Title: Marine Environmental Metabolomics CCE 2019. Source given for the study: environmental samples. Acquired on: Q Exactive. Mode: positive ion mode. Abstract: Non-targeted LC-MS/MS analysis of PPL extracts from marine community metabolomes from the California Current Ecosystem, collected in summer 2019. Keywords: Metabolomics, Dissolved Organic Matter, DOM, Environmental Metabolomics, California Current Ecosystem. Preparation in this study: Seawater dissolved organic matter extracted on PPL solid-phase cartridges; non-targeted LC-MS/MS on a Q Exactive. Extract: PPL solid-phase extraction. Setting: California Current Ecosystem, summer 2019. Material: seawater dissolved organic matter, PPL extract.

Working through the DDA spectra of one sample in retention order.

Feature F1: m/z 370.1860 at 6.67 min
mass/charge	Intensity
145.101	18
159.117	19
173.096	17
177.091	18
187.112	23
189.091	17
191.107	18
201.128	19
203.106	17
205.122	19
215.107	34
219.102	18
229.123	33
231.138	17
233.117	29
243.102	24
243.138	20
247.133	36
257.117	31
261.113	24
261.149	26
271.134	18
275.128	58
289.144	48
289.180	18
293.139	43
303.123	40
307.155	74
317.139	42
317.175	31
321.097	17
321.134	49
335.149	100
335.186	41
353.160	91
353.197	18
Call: C18H28NO7+; most likely C18H24O7 as [M+NH4]+. No structure assigned. Confidence 0.97.
Peak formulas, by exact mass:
145.101: C11H13+
159.117: C12H15+
173.096: C12H13O+ (loss of C6H15NO6)
177.091: C11H13O2+ (loss of C7H15NO5)
187.112: C13H15O+ (loss of C5H13NO6)
189.091: C12H13O2+ (loss of C6H15NO5)
191.107: C12H15O2+ (loss of C6H13NO5)
201.128: C14H17O+ (loss of C4H11NO6)
219.102: C13H15O3+ (loss of C5H13NO4)
229.123: C15H17O2+ (loss of C3H11NO5)
231.138: C15H19O2+ (loss of C3H9NO5)
233.117: C14H17O3+ (loss of C4H11NO4)
243.102: C15H15O3+ (loss of C3H13NO4)
243.138: C16H19O2+ (loss of C2H9NO5)
247.133: C15H19O3+ (loss of C3H9NO4)
261.113: C15H17O4+ (loss of C3H11NO3)
261.149: C16H21O3+ (loss of C2H7NO4)
271.134: C17H19O3+ (loss of CH9NO4)
275.128: C16H19O4+ (loss of C2H9NO3)
289.144: C17H21O4+ (loss of CH7NO3)
293.139: C16H21O5+ (loss of C2H7NO2)
303.123: C17H19O5+ (loss of CH9NO2)
307.155: C17H23O5+ (loss of CH5NO2)
317.139: C18H21O5+ (loss of 2 H2O + NH3)
321.134: C17H21O6+ (loss of CH7NO)
335.149: C18H23O6+ (loss of H2O + NH3)
353.160: C18H25O7+ (loss of NH3)

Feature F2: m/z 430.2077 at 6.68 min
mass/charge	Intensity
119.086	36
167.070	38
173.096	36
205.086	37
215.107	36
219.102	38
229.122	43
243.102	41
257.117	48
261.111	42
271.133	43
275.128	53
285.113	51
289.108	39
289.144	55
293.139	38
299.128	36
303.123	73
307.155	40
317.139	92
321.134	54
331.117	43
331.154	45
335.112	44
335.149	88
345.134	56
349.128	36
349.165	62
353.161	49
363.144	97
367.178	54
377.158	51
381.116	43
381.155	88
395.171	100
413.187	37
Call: C20H32NO9+; most likely C20H28O9 as [M+NH4]+. No structure assigned. Confidence 0.96.
Peak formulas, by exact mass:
119.086: C9H11+
167.070: C9H11O3+
173.096: C12H13O+
205.086: C12H13O3+
215.107: C14H15O2+
219.102: C13H15O3+
229.122: C15H17O2+
271.133: C17H19O3+ (loss of C3H13NO6)
285.113: C17H17O4+ (loss of C3H15NO5)
289.144: C17H21O4+ (loss of C3H11NO5)
293.139: C16H21O5+ (loss of C4H11NO4)
299.128: C18H19O4+ (loss of C2H13NO5)
303.123: C17H19O5+ (loss of C3H13NO4)
307.155: C17H23O5+ (loss of C3H9NO4)
317.139: C18H21O5+ (loss of C2H11NO4)
321.134: C17H21O6+ (loss of C3H11NO3)
331.154: C19H23O5+ (loss of CH9NO4)
335.149: C18H23O6+ (loss of C2H9NO3)
345.134: C19H21O6+ (loss of CH11NO3)
349.165: C19H25O6+ (loss of CH7NO3)
353.161: C18H25O7+ (loss of C2H7NO2)
363.144: C19H23O7+ (loss of CH9NO2)
367.178: C19H27O7+ (loss of CH5NO2)
381.155: C19H25O8+ (loss of CH7NO)
395.171: C20H27O8+ (loss of H2O + NH3)

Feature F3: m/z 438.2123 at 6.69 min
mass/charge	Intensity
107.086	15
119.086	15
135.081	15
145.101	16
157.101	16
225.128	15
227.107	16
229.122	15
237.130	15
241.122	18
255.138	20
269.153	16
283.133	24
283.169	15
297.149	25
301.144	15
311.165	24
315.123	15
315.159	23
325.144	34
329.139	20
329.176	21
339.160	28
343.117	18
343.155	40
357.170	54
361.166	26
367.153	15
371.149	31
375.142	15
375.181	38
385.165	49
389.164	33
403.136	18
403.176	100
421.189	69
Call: C22H32NO8+; most likely C22H28O8 as [M+NH4]+. No structure assigned. Confidence 0.96.
Peak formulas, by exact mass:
107.086: C8H11+
119.086: C9H11+
135.081: C9H11O+
145.101: C11H13+
157.101: C12H13+
225.128: C16H17O+
227.107: C15H15O2+
241.122: C16H17O2+ (loss of C6H15NO6)
255.138: C17H19O2+ (loss of C5H13NO6)
297.149: C19H21O3+ (loss of C3H11NO5)
301.144: C18H21O4+ (loss of C4H11NO4)
311.165: C20H23O3+ (loss of C2H9NO5)
315.159: C19H23O4+ (loss of C3H9NO4)
325.144: C20H21O4+ (loss of C2H11NO4)
329.139: C19H21O5+ (loss of C3H11NO3)
329.176: C20H25O4+ (loss of C2H7NO4)
339.160: C21H23O4+ (loss of CH9NO4)
343.155: C20H23O5+ (loss of C2H9NO3)
357.170: C21H25O5+ (loss of CH7NO3)
361.166: C20H25O6+ (loss of C2H7NO2)
371.149: C21H23O6+ (loss of CH9NO2)
375.181: C21H27O6+ (loss of CH5NO2)
385.165: C22H25O6+ (loss of 2 H2O + NH3)
403.176: C22H27O7+ (loss of H2O + NH3)

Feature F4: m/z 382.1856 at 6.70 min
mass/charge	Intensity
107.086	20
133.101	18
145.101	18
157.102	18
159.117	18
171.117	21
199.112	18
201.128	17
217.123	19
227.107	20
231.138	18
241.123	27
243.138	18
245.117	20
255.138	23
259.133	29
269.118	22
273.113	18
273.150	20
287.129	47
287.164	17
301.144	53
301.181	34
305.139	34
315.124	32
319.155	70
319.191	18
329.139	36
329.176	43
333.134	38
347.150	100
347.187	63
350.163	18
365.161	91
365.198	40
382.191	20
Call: C19H28NO7+; most likely C19H24O7 as [M+NH4]+. No structure assigned. Confidence 0.93.
Peak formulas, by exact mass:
107.086: C8H11+
133.101: C10H13+
145.101: C11H13+
157.102: C12H13+
159.117: C12H15+
171.117: C13H15+
199.112: C14H15O+ (loss of C5H13NO6)
201.128: C14H17O+ (loss of C5H11NO6)
217.123: C14H17O2+ (loss of C5H11NO5)
231.138: C15H19O2+ (loss of C4H9NO5)
241.123: C16H17O2+ (loss of C3H11NO5)
243.138: C16H19O2+ (loss of C3H9NO5)
245.117: C15H17O3+ (loss of C4H11NO4)
259.133: C16H19O3+ (loss of C3H9NO4)
269.118: C17H17O3+ (loss of C2H11NO4)
273.113: C16H17O4+ (loss of C3H11NO3)
273.150: C17H21O3+ (loss of C2H7NO4)
287.129: C17H19O4+ (loss of C2H9NO3)
287.164: C18H23O3+ (loss of CH5NO4)
301.144: C18H21O4+ (loss of CH7NO3)
305.139: C17H21O5+ (loss of C2H7NO2)
315.124: C18H19O5+ (loss of CH9NO2)
319.155: C18H23O5+ (loss of CH5NO2)
329.139: C19H21O5+ (loss of 2 H2O + NH3)
333.134: C18H21O6+ (loss of CH7NO)
347.150: C19H23O6+ (loss of H2O + NH3)
365.161: C19H25O7+ (loss of NH3)
382.191: C19H28NO7+ (precursor)

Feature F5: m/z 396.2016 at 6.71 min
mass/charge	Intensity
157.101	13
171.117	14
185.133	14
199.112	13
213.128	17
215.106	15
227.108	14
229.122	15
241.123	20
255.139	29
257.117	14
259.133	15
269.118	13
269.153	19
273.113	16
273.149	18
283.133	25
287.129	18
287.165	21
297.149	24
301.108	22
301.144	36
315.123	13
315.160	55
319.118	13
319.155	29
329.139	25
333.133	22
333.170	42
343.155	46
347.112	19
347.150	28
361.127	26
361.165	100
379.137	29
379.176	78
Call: C20H30NO7+; most likely C20H26O7 as [M+NH4]+. No structure assigned. Confidence 0.97.
Peak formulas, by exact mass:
157.101: C12H13+
171.117: C13H15+
185.133: C14H17+
199.112: C14H15O+ (loss of C6H15NO6)
213.128: C15H17O+ (loss of C5H13NO6)
229.122: C15H17O2+ (loss of C5H13NO5)
255.139: C17H19O2+ (loss of C3H11NO5)
259.133: C16H19O3+ (loss of C4H11NO4)
269.118: C17H17O3+ (loss of C3H13NO4)
273.149: C17H21O3+ (loss of C3H9NO4)
283.133: C18H19O3+ (loss of C2H11NO4)
287.129: C17H19O4+ (loss of C3H11NO3)
287.165: C18H23O3+ (loss of C2H7NO4)
297.149: C19H21O3+ (loss of CH9NO4)
301.108: C17H17O5+ (loss of C3H13NO2)
301.144: C18H21O4+ (loss of C2H9NO3)
315.123: C18H19O5+ (loss of C2H11NO2)
315.160: C19H23O4+ (loss of CH7NO3)
319.118: C17H19O6+ (loss of C3H11NO)
319.155: C18H23O5+ (loss of C2H7NO2)
329.139: C19H21O5+ (loss of CH9NO2)
333.133: C18H21O6+ (loss of C2H9NO)
333.170: C19H25O5+ (loss of CH5NO2)
343.155: C20H23O5+ (loss of 2 H2O + NH3)
347.150: C19H23O6+ (loss of CH7NO)
361.165: C20H25O6+ (loss of H2O + NH3)
379.176: C20H27O7+ (loss of NH3)

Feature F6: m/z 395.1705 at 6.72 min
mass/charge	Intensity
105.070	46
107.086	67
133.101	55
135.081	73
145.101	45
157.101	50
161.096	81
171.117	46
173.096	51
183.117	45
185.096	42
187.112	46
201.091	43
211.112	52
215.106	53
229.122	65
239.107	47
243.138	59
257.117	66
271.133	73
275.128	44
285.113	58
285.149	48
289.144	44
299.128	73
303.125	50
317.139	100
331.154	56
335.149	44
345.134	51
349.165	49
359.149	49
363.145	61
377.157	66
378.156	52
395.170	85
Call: C20H27O8+; most likely C20H26O8 as [M+H]+. No structure assigned. Confidence 0.94.
Peak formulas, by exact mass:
105.070: C8H9+
107.086: C8H11+
133.101: C10H13+
135.081: C9H11O+
145.101: C11H13+
157.101: C12H13+
161.096: C11H13O+
171.117: C13H15+
173.096: C12H13O+
183.117: C14H15+
185.096: C13H13O+
187.112: C13H15O+
201.091: C13H13O2+ (loss of C7H14O6)
211.112: C15H15O+ (loss of C5H12O7)
229.122: C15H17O2+ (loss of C5H10O6)
271.133: C17H19O3+ (loss of C3H8O5)
275.128: C16H19O4+ (loss of C4H8O4)
285.113: C17H17O4+ (loss of C3H10O4)
285.149: C18H21O3+ (loss of C2H6O5)
289.144: C17H21O4+ (loss of C3H6O4)
303.125: C17H19O5+ (loss of C3H8O3)
317.139: C18H21O5+ (loss of C2H6O3)
335.149: C18H23O6+ (loss of C2H4O2)
345.134: C19H21O6+ (loss of CH6O2)
349.165: C19H25O6+ (loss of CH2O2)
359.149: C20H23O6+ (loss of 2 H2O)
363.145: C19H23O7+ (loss of CH4O)
395.170: C20H27O8+ (precursor)

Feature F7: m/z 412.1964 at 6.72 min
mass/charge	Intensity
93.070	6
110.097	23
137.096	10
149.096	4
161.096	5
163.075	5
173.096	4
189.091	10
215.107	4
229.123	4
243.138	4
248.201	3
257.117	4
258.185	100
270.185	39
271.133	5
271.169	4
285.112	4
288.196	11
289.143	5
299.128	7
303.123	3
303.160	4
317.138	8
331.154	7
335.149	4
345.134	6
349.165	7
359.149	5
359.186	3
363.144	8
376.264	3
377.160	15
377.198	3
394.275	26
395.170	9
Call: Composition C20H30NO8+; not identified further. Confidence 1.00.
Peak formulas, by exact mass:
93.070: C7H9+
137.096: C9H13O+
149.096: C10H13O+
161.096: C11H13O+
163.075: C10H11O2+
189.091: C12H13O2+
215.107: C14H15O2+ (loss of C6H15NO6)
229.123: C15H17O2+ (loss of C5H13NO6)
258.185: C17H24NO+ (loss of C3H6O7)
271.133: C17H19O3+ (loss of C3H11NO5)
345.134: C19H21O6+ (loss of CH9NO2)
377.160: C20H25O7+ (loss of H2O + NH3)

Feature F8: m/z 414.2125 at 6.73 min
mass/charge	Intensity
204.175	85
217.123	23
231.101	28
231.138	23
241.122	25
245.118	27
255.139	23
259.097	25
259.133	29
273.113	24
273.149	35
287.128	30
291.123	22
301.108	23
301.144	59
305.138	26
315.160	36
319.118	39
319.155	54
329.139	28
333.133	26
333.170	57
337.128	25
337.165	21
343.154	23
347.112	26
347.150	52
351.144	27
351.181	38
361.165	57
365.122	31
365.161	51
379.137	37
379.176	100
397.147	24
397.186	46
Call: Composition C20H32NO8+; not identified further. Confidence 1.00.
Peak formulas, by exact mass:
204.175: C14H22N+
217.123: C14H17O2+ (loss of C6H15NO6)
255.139: C17H19O2+ (loss of C3H13NO6)
273.149: C17H21O3+ (loss of C3H11NO5)
287.128: C17H19O4+ (loss of C3H13NO4)
301.108: C17H17O5+ (loss of C3H15NO3)
301.144: C18H21O4+ (loss of C2H11NO4)
315.160: C19H23O4+ (loss of CH9NO4)
319.155: C18H23O5+ (loss of C2H9NO3)
329.139: C19H21O5+ (loss of CH11NO3)
333.170: C19H25O5+ (loss of CH7NO3)
337.128: C17H21O7+ (loss of C3H11NO)
337.165: C18H25O6+ (loss of C2H7NO2)
347.150: C19H23O6+ (loss of CH9NO2)
351.181: C19H27O6+ (loss of CH5NO2)
365.161: C19H25O7+ (loss of CH7NO)
379.176: C20H27O7+ (loss of H2O + NH3)
397.186: C20H29O8+ (loss of NH3)

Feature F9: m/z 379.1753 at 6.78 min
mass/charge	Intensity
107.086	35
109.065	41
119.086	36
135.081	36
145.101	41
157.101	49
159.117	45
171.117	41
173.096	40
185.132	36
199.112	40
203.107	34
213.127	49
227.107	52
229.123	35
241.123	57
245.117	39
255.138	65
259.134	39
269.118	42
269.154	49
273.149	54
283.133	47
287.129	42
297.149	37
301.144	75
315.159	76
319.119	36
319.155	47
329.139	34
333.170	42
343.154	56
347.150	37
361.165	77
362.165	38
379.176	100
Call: Composition C20H27O7+; not identified further. Confidence 1.00.
Peak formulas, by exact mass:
107.086: C8H11+
109.065: C7H9O+
119.086: C9H11+
135.081: C9H11O+
145.101: C11H13+
157.101: C12H13+
159.117: C12H15+
171.117: C13H15+
173.096: C12H13O+
185.132: C14H17+ (loss of C6H10O7)
199.112: C14H15O+ (loss of C6H12O6)
203.107: C13H15O2+ (loss of C7H12O5)
213.127: C15H17O+ (loss of C5H10O6)
227.107: C15H15O2+ (loss of C5H12O5)
229.123: C15H17O2+ (loss of C5H10O5)
241.123: C16H17O2+ (loss of C4H10O5)
245.117: C15H17O3+ (loss of C5H10O4)
255.138: C17H19O2+ (loss of C3H8O5)
259.134: C16H19O3+ (loss of C4H8O4)
269.118: C17H17O3+ (loss of C3H10O4)
269.154: C18H21O2+ (loss of C2H6O5)
287.129: C17H19O4+ (loss of C3H8O3)
297.149: C19H21O3+ (loss of CH6O4)
301.144: C18H21O4+ (loss of C2H6O3)
315.159: C19H23O4+ (loss of CH2O2 + H2O)
319.119: C17H19O6+ (loss of C3H8O)
319.155: C18H23O5+ (loss of C2H4O2)
329.139: C19H21O5+ (loss of CH6O2)
333.170: C19H25O5+ (loss of CH2O2)
343.154: C20H23O5+ (loss of 2 H2O)
347.150: C19H23O6+ (loss of CH4O)
361.165: C20H25O6+ (loss of H2O)
379.176: C20H27O7+ (precursor)

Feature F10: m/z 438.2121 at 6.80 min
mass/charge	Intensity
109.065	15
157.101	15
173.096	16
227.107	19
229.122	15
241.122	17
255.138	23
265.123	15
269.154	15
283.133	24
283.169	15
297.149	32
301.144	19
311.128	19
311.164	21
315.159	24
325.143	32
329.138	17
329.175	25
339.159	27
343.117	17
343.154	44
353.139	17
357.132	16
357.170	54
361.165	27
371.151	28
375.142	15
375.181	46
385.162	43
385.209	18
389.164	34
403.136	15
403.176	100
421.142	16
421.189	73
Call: C22H32NO8+; most likely C22H28O8 as [M+NH4]+. No structure assigned. Confidence 0.96.
Peak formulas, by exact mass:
109.065: C7H9O+
157.101: C12H13+
173.096: C12H13O+
227.107: C15H15O2+
229.122: C15H17O2+
255.138: C17H19O2+ (loss of C5H13NO6)
283.169: C19H23O2+ (loss of C3H9NO6)
297.149: C19H21O3+ (loss of C3H11NO5)
329.175: C20H25O4+ (loss of C2H7NO4)
343.154: C20H23O5+ (loss of C2H9NO3)
353.139: C21H21O5+ (loss of CH11NO3)
357.170: C21H25O5+ (loss of CH7NO3)
371.151: C21H23O6+ (loss of CH9NO2)
375.181: C21H27O6+ (loss of CH5NO2)
403.176: C22H27O7+ (loss of H2O + NH3)

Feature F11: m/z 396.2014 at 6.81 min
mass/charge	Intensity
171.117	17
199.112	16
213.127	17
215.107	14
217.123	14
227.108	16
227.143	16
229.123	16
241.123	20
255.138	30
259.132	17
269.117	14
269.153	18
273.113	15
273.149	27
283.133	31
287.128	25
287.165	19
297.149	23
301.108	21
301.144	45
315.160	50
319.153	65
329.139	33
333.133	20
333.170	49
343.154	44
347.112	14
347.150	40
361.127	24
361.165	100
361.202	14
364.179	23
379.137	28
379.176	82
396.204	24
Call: C20H30NO7+; most likely C20H26O7 as [M+NH4]+. No structure assigned. Confidence 0.97.
Peak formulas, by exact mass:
171.117: C13H15+
215.107: C14H15O2+ (loss of C6H15NO5)
217.123: C14H17O2+ (loss of C6H13NO5)
229.123: C15H17O2+ (loss of C5H13NO5)
269.117: C17H17O3+ (loss of C3H13NO4)
273.149: C17H21O3+ (loss of C3H9NO4)
283.133: C18H19O3+ (loss of C2H11NO4)
287.128: C17H19O4+ (loss of C3H11NO3)
287.165: C18H23O3+ (loss of C2H7NO4)
297.149: C19H21O3+ (loss of CH9NO4)
301.108: C17H17O5+ (loss of C3H13NO2)
301.144: C18H21O4+ (loss of C2H9NO3)
315.160: C19H23O4+ (loss of CH7NO3)
329.139: C19H21O5+ (loss of CH9NO2)
333.170: C19H25O5+ (loss of CH5NO2)
343.154: C20H23O5+ (loss of 2 H2O + NH3)
347.150: C19H23O6+ (loss of CH7NO)
361.165: C20H25O6+ (loss of H2O + NH3)
379.176: C20H27O7+ (loss of NH3)
396.204: C20H30NO7+ (precursor)

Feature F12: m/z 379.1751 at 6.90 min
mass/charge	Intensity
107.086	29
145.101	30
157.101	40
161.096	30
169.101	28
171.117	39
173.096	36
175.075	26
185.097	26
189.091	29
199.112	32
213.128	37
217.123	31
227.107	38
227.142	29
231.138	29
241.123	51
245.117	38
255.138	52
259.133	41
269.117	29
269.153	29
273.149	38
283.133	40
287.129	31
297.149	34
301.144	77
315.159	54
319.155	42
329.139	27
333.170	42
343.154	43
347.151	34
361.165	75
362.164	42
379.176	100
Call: Composition C20H27O7+; not identified further. Confidence 1.00.
Peak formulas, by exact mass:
107.086: C8H11+
145.101: C11H13+
157.101: C12H13+
161.096: C11H13O+
169.101: C13H13+
171.117: C13H15+
173.096: C12H13O+
175.075: C11H11O2+
185.097: C13H13O+ (loss of C7H14O6)
189.091: C12H13O2+ (loss of C8H14O5)
199.112: C14H15O+ (loss of C6H12O6)
213.128: C15H17O+ (loss of C5H10O6)
217.123: C14H17O2+ (loss of C6H10O5)
227.107: C15H15O2+ (loss of C5H12O5)
231.138: C15H19O2+ (loss of C5H8O5)
241.123: C16H17O2+ (loss of C4H10O5)
255.138: C17H19O2+ (loss of C3H8O5)
259.133: C16H19O3+ (loss of C4H8O4)
273.149: C17H21O3+ (loss of C3H6O4)
283.133: C18H19O3+ (loss of C2H8O4)
287.129: C17H19O4+ (loss of C3H8O3)
297.149: C19H21O3+ (loss of CH6O4)
301.144: C18H21O4+ (loss of C2H6O3)
315.159: C19H23O4+ (loss of CH2O2 + H2O)
319.155: C18H23O5+ (loss of C2H4O2)
329.139: C19H21O5+ (loss of CH6O2)
333.170: C19H25O5+ (loss of CH2O2)
343.154: C20H23O5+ (loss of 2 H2O)
347.151: C19H23O6+ (loss of CH4O)
361.165: C20H25O6+ (loss of H2O)
379.176: C20H27O7+ (precursor)

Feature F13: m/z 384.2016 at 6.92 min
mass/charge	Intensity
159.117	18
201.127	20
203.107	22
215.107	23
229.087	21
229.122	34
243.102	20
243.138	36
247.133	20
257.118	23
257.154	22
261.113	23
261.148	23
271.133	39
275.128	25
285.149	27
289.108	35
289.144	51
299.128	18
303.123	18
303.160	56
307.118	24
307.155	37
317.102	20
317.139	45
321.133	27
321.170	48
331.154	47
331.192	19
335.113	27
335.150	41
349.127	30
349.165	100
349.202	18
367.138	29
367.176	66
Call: C19H30NO7+; most likely C19H26O7 as [M+NH4]+. No structure assigned. Confidence 0.97.
Peak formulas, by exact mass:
159.117: C12H15+
201.127: C14H17O+ (loss of C5H13NO6)
203.107: C13H15O2+ (loss of C6H15NO5)
247.133: C15H19O3+ (loss of C4H11NO4)
257.118: C16H17O3+ (loss of C3H13NO4)
271.133: C17H19O3+ (loss of C2H11NO4)
275.128: C16H19O4+ (loss of C3H11NO3)
285.149: C18H21O3+ (loss of CH9NO4)
289.108: C16H17O5+ (loss of C3H13NO2)
289.144: C17H21O4+ (loss of C2H9NO3)
299.128: C18H19O4+ (loss of CH11NO3)
303.123: C17H19O5+ (loss of C2H11NO2)
303.160: C18H23O4+ (loss of CH7NO3)
307.155: C17H23O5+ (loss of C2H7NO2)
317.139: C18H21O5+ (loss of CH9NO2)
321.170: C18H25O5+ (loss of CH5NO2)
331.154: C19H23O5+ (loss of 2 H2O + NH3)
335.150: C18H23O6+ (loss of CH7NO)
349.165: C19H25O6+ (loss of H2O + NH3)
367.176: C19H27O7+ (loss of NH3)

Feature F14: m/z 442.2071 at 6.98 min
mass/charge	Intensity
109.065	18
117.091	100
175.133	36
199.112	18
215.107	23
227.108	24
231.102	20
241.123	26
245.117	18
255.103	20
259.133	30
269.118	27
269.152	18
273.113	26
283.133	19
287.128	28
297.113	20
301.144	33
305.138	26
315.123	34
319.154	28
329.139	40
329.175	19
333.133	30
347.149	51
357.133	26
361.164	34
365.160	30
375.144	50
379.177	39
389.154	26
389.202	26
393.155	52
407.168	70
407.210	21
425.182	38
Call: C21H32NO9+; most likely C21H28O9 as [M+NH4]+. No structure assigned. Confidence 0.96.
Peak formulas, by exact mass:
109.065: C7H9O+
117.091: C6H13O2+
175.133: C9H19O3+
199.112: C14H15O+
215.107: C14H15O2+
227.108: C15H15O2+
231.102: C14H15O3+
241.123: C16H17O2+
245.117: C15H17O3+ (loss of C6H15NO6)
259.133: C16H19O3+ (loss of C5H13NO6)
283.133: C18H19O3+ (loss of C3H13NO6)
297.113: C18H17O4+ (loss of C3H15NO5)
301.144: C18H21O4+ (loss of C3H11NO5)
319.154: C18H23O5+ (loss of C3H9NO4)
329.139: C19H21O5+ (loss of C2H11NO4)
329.175: C20H25O4+ (loss of CH7NO5)
365.160: C19H25O7+ (loss of C2H7NO2)
379.177: C20H27O7+ (loss of CH5NO2)
393.155: C20H25O8+ (loss of CH7NO)
425.182: C21H29O9+ (loss of NH3)

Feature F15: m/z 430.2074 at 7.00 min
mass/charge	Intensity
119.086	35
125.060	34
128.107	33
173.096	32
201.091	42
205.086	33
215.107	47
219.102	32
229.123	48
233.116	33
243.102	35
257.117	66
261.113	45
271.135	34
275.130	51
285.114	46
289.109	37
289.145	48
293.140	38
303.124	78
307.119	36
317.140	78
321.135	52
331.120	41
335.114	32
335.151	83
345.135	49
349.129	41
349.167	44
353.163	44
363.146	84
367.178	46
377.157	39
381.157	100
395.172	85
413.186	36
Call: Composition C20H32NO9+; not identified further. Confidence 1.00.
Peak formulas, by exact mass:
119.086: C9H11+
125.060: C7H9O2+
173.096: C12H13O+
201.091: C13H13O2+
205.086: C12H13O3+
215.107: C14H15O2+
219.102: C13H15O3+
229.123: C15H17O2+
271.135: C17H19O3+ (loss of C3H13NO6)
285.114: C17H17O4+ (loss of C3H15NO5)
289.145: C17H21O4+ (loss of C3H11NO5)
293.140: C16H21O5+ (loss of C4H11NO4)
303.124: C17H19O5+ (loss of C3H13NO4)
317.140: C18H21O5+ (loss of C2H11NO4)
321.135: C17H21O6+ (loss of C3H11NO3)
331.120: C18H19O6+ (loss of C2H13NO3)
335.114: C17H19O7+ (loss of C3H13NO2)
335.151: C18H23O6+ (loss of C2H9NO3)
345.135: C19H21O6+ (loss of CH11NO3)
349.129: C18H21O7+ (loss of C2H11NO2)
349.167: C19H25O6+ (loss of CH7NO3)
363.146: C19H23O7+ (loss of CH9NO2)
381.157: C19H25O8+ (loss of CH7NO)
395.172: C20H27O8+ (loss of H2O + NH3)

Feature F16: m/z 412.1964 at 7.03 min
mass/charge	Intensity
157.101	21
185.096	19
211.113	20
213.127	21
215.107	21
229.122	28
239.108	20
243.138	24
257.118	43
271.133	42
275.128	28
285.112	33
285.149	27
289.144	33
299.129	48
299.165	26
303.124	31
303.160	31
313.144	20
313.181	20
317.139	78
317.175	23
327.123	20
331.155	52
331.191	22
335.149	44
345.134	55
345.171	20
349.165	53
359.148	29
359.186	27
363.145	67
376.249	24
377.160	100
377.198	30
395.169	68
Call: C20H30NO8+; most likely C20H26O8 as [M+NH4]+. No structure assigned. Confidence 0.98.
Peak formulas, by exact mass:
157.101: C12H13+
185.096: C13H13O+
211.113: C15H15O+
213.127: C15H17O+ (loss of C5H13NO7)
215.107: C14H15O2+ (loss of C6H15NO6)
243.138: C16H19O2+ (loss of C4H11NO6)
271.133: C17H19O3+ (loss of C3H11NO5)
275.128: C16H19O4+ (loss of C4H11NO4)
285.112: C17H17O4+ (loss of C3H13NO4)
285.149: C18H21O3+ (loss of C2H9NO5)
289.144: C17H21O4+ (loss of C3H9NO4)
299.129: C18H19O4+ (loss of C2H11NO4)
299.165: C19H23O3+ (loss of CH7NO5)
303.124: C17H19O5+ (loss of C3H11NO3)
303.160: C18H23O4+ (loss of C2H7NO4)
313.144: C19H21O4+ (loss of CH9NO4)
317.139: C18H21O5+ (loss of C2H9NO3)
317.175: C19H25O4+ (loss of CH5NO4)
327.123: C19H19O5+ (loss of CH11NO3)
331.155: C19H23O5+ (loss of CH7NO3)
335.149: C18H23O6+ (loss of C2H7NO2)
345.134: C19H21O6+ (loss of CH9NO2)
349.165: C19H25O6+ (loss of CH5NO2)
363.145: C19H23O7+ (loss of CH7NO)
377.160: C20H25O7+ (loss of H2O + NH3)

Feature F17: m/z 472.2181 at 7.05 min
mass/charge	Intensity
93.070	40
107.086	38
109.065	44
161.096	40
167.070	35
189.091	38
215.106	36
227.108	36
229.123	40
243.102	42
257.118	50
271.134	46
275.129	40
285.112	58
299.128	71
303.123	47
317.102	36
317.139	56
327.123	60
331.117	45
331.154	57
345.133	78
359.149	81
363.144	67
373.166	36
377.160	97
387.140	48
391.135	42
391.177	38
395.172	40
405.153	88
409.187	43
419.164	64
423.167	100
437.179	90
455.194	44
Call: C22H34NO10+; most likely C22H30O10 as [M+NH4]+. No structure assigned. Confidence 0.95.
Peak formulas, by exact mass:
93.070: C7H9+
107.086: C8H11+
109.065: C7H9O+
161.096: C11H13O+
167.070: C9H11O3+
189.091: C12H13O2+
227.108: C15H15O2+
229.123: C15H17O2+
243.102: C15H15O3+
257.118: C16H17O3+
275.129: C16H19O4+ (loss of C6H15NO6)
327.123: C19H19O5+ (loss of C3H15NO5)
331.154: C19H23O5+ (loss of C3H11NO5)
363.144: C19H23O7+ (loss of C3H11NO3)
373.166: C21H25O6+ (loss of CH9NO4)
377.160: C20H25O7+ (loss of C2H9NO3)
391.177: C21H27O7+ (loss of CH7NO3)
395.172: C20H27O8+ (loss of C2H7NO2)
409.187: C21H29O8+ (loss of CH5NO2)
423.167: C21H27O9+ (loss of CH7NO)
455.194: C22H31O10+ (loss of NH3)

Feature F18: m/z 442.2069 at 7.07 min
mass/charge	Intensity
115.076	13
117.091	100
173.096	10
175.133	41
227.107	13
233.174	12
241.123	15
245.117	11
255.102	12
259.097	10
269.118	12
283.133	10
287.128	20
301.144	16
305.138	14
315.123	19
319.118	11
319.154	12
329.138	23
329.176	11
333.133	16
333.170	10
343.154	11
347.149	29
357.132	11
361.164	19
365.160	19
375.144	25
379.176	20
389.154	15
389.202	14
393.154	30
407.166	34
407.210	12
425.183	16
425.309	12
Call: C21H32NO9+; most likely C21H28O9 as [M+NH4]+. No structure assigned. Confidence 0.90.
Peak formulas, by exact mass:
115.076: C6H11O2+
117.091: C6H13O2+
173.096: C12H13O+
175.133: C9H19O3+
227.107: C15H15O2+
241.123: C16H17O2+
283.133: C18H19O3+ (loss of C3H13NO6)
301.144: C18H21O4+ (loss of C3H11NO5)
319.154: C18H23O5+ (loss of C3H9NO4)
329.176: C20H25O4+ (loss of CH7NO5)
333.170: C19H25O5+ (loss of C2H7NO4)
343.154: C20H23O5+ (loss of CH9NO4)
347.149: C19H23O6+ (loss of C2H9NO3)
365.160: C19H25O7+ (loss of C2H7NO2)
379.176: C20H27O7+ (loss of CH5NO2)
425.183: C21H29O9+ (loss of NH3)
